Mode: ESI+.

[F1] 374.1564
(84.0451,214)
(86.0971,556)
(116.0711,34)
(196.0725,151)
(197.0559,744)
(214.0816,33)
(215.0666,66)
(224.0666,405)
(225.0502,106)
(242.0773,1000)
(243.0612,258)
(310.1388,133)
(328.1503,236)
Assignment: Likely formula C15H23N3O8 ([M+H]+, ion C15H24N3O8+). tR 226 s.
Assigned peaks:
m/z 328.1503 C14H22N3O6+ (loss of CH2O2)
m/z 243.0612 C9H11N2O6+
m/z 242.0773 C9H12N3O5+
m/z 224.0666 C9H10N3O4+
m/z 215.0666 C8H11N2O5+
m/z 197.0559 C8H9N2O4+
m/z 196.0725 C8H10N3O3+
m/z 86.0971 C5H12N+
m/z 84.0451 C4H6NO+

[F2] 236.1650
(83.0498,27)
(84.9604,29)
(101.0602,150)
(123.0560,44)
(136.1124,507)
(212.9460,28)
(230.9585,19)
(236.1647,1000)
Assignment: Composition C14H22NO2+; not identified further. tR 219 s.
Assigned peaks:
m/z 236.1647 C14H22NO2+ (precursor)
m/z 136.1124 C9H14N+
m/z 101.0602 C5H9O2+
m/z 83.0498 C5H7O+

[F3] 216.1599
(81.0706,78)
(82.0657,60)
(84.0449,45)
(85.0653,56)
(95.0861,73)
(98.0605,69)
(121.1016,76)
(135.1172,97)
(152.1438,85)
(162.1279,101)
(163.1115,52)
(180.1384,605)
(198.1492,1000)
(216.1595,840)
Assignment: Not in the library, but it fragments like a known compound (CC(O)CNCCCCCC(=O)O) offset by +26.0157 = +C2H2. That gives C11H21NO3 ([M+H]+). The formula is firmer than the structure. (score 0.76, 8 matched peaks). tR 194 s.
Assigned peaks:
m/z 216.1595 C11H22NO3+ (precursor)
m/z 198.1492 C11H20NO2+ (loss of H2O)
m/z 180.1384 C11H18NO+ (loss of 2 H2O)
m/z 162.1279 C11H16N+ (loss of 3 H2O)
m/z 152.1438 C10H18N+ (loss of CH2O2 + H2O)
m/z 95.0861 C7H11+

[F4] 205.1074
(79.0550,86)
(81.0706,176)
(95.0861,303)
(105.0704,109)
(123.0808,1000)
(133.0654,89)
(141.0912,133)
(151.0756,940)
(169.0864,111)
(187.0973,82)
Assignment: Likely formula C9H16O5 ([M+H]+, ion C9H17O5+). tR 201 s.
Assigned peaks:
m/z 187.0973 C9H15O4+ (loss of H2O)
m/z 169.0864 C9H13O3+ (loss of 2 H2O)
m/z 151.0756 C9H11O2+ (loss of 3 H2O)
m/z 141.0912 C8H13O2+ (loss of CH2O2 + H2O)
m/z 133.0654 C9H9O+ (loss of H8O4)
m/z 123.0808 C8H11O+ (loss of CH6O4)
m/z 105.0704 C8H9+
m/z 95.0861 C7H11+
m/z 81.0706 C6H9+
m/z 79.0550 C6H7+
Candidates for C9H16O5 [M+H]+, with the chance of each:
4-hydroxynonanedioic acid, O=C(O)CCCCC(O)CCC(=O)O: 0.15
3-hydroxynonanedioic acid, O=C(O)CCCCCC(O)CC(=O)O (in silico): 0.08
2-hydroxynonanedioic acid, O=C(O)CCCCCCC(O)C(=O)O: 0.07
other: 0.70

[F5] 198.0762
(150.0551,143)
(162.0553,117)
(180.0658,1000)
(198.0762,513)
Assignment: Likely formula C9H11NO4 ([M+H]+, ion C9H12NO4+). tR 32 s.
Assigned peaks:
m/z 198.0762 C9H12NO4+ (precursor)
m/z 180.0658 C9H10NO3+ (loss of H2O)
m/z 162.0553 C9H8NO2+ (loss of 2 H2O)
m/z 150.0551 C8H8NO2+ (loss of CH4O2)
Candidates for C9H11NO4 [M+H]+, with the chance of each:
3-hydroxy-2-(4-hydroxyanilino)propanoic acid, O=C(O)C(CO)Nc1ccc(O)cc1: 0.22
O=C(O)c1ccc(O)c(NCCO)c1 (in silico): 0.11
other: 0.67

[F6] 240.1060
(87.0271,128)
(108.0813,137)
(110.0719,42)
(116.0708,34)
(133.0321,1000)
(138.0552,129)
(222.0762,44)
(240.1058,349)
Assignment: Likely formula C12H17NO2S ([M+H]+, ion C12H18NO2S+). Likely class: Carboxylic acids and derivatives. tR 179 s.
Assigned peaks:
m/z 240.1058 C12H18NO2S+ (precursor)
m/z 138.0552 C7H8NO2+
m/z 133.0321 C5H9O2S+
m/z 108.0813 C7H10N+
m/z 87.0271 C4H7S+

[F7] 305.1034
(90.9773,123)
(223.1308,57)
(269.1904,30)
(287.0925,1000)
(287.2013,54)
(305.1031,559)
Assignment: Likely formula C11H22O6S ([M+Na]+, ion C11H22NaO6S+). tR 210 s.
Assigned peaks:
m/z 305.1031 C11H22NaO6S+ (precursor)
m/z 287.0925 C11H20NaO5S+ (loss of H2O)
m/z 223.1308 C11H20NaO3+ (loss of H2O3S)

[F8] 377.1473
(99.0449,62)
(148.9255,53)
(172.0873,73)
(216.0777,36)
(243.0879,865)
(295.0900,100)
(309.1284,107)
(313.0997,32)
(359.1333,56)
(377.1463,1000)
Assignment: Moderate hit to Riboflavin, Cc1cc2nc3c(=O)[nH]c(=O)nc-3n(CC(O)C(O)C(O)CO)c2cc1C; C17H20N4O6 as [M+H]+. The formula is firmer than the structure. Belongs to Pteridines and derivatives. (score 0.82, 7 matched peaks). tR 219 s.
Assigned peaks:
m/z 377.1463 C17H21N4O6+ (precursor)
m/z 216.0777 C11H10N3O2+
m/z 172.0873 C10H10N3+
m/z 99.0449 C5H7O2+

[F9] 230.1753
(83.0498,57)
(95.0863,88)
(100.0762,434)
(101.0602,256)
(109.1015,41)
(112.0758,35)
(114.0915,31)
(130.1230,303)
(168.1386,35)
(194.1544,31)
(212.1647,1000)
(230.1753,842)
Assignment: Composition C12H24NO3+; not identified further. tR 227 s.
Assigned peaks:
m/z 230.1753 C12H24NO3+ (precursor)
m/z 212.1647 C12H22NO2+ (loss of H2O)
m/z 130.1230 C7H16NO+
m/z 109.1015 C8H13+
m/z 101.0602 C5H9O2+
m/z 100.0762 C5H10NO+
m/z 95.0863 C7H11+
m/z 83.0498 C5H7O+

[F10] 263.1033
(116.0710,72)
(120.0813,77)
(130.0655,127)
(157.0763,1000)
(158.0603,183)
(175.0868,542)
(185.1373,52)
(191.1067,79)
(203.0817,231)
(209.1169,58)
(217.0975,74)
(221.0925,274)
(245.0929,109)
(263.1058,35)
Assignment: Likely formula C13H14N2O4 ([M+H]+, ion C13H15N2O4+). Likely class: Indoles and derivatives. tR 202 s.
Assigned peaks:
m/z 263.1058 C13H15N2O4+ (precursor)
m/z 245.0929 C13H13N2O3+ (loss of H2O)
m/z 221.0925 C11H13N2O3+ (loss of C2H2O)
m/z 217.0975 C12H13N2O2+ (loss of CH2O2)
m/z 203.0817 C11H11N2O2+ (loss of C2H4O2)
m/z 191.1067 C12H15O2+ (loss of CN2O2)
m/z 175.0868 C10H11N2O+ (loss of C3H4O3)
m/z 158.0603 C10H8NO+
m/z 157.0763 C10H9N2+
m/z 130.0655 C9H8N+
m/z 120.0813 C8H10N+
m/z 116.0710 C5H10NO2+
Candidates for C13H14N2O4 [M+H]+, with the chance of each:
CC(=O)N1C(C(=O)O)CC2(O)c3ccccc3NC12: 0.40
2-acetamido-3-(2-oxo-1,3-dihydroindol-3-yl)propanoic acid, CC(=O)NC(CC1C(=O)Nc2ccccc21)C(=O)O: 0.16
other: 0.44

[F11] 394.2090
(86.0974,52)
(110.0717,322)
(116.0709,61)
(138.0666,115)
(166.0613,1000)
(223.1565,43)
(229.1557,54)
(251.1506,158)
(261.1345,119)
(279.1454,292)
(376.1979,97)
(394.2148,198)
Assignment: Likely formula C18H27N5O5 ([M+H]+, ion C18H28N5O5+). Likely class: Carboxylic acids and derivatives. tR 217 s.
Assigned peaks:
m/z 394.2148 C18H28N5O5+ (precursor)
m/z 376.1979 C18H26N5O4+ (loss of H2O)
m/z 279.1454 C13H19N4O3+
m/z 261.1345 C13H17N4O2+
m/z 251.1506 C12H19N4O2+
m/z 229.1557 C11H21N2O3+
m/z 223.1565 C11H19N4O+
m/z 166.0613 C7H8N3O2+
m/z 138.0666 C6H8N3O+
m/z 116.0709 C5H10NO2+
m/z 110.0717 C5H8N3+
m/z 86.0974 C5H12N+
Candidates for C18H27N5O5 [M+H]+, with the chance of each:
CC(C)CC(NC(=O)C(Cc1cnc[nH]1)NC=O)C(=O)N1CCCC1C(=O)O (in silico): 0.07
CCC(C)C(NC=O)C(=O)NC(Cc1cnc[nH]1)C(=O)N1CCCC1C(=O)O (in silico): 0.03
other: 0.90

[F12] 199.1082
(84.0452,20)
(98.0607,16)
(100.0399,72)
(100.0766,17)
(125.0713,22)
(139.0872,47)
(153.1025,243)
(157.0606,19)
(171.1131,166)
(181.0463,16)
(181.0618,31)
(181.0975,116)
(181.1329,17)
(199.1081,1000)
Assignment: Composition C9H15N2O3+; not identified further. Likely class: Carboxylic acids and derivatives. tR 40 s.
Assigned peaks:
m/z 199.1081 C9H15N2O3+ (precursor)
m/z 181.0975 C9H13N2O2+ (loss of H2O)
m/z 171.1131 C8H15N2O2+ (loss of CO)
m/z 157.0606 C6H9N2O3+ (loss of C3H6)
m/z 153.1025 C8H13N2O+ (loss of CH2O2)
m/z 139.0872 C7H11N2O+ (loss of C2H4O2)
m/z 125.0713 C6H9N2O+ (loss of C3H6O2)
m/z 100.0766 C5H10NO+ (loss of C4H5NO2)
m/z 100.0399 C4H6NO2+ (loss of C5H9NO)
m/z 98.0607 C5H8NO+
m/z 84.0452 C4H6NO+

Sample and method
Sample origin: Mus musculus
Instrument: Q Exactive
Study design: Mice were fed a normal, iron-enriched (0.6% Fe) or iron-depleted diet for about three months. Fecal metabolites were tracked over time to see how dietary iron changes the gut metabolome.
Sample metadata: method: C18 reverse phase, positive ESI, Q Exactive; material: feces; extract: methanol-water (4:1); health: healthy
Study: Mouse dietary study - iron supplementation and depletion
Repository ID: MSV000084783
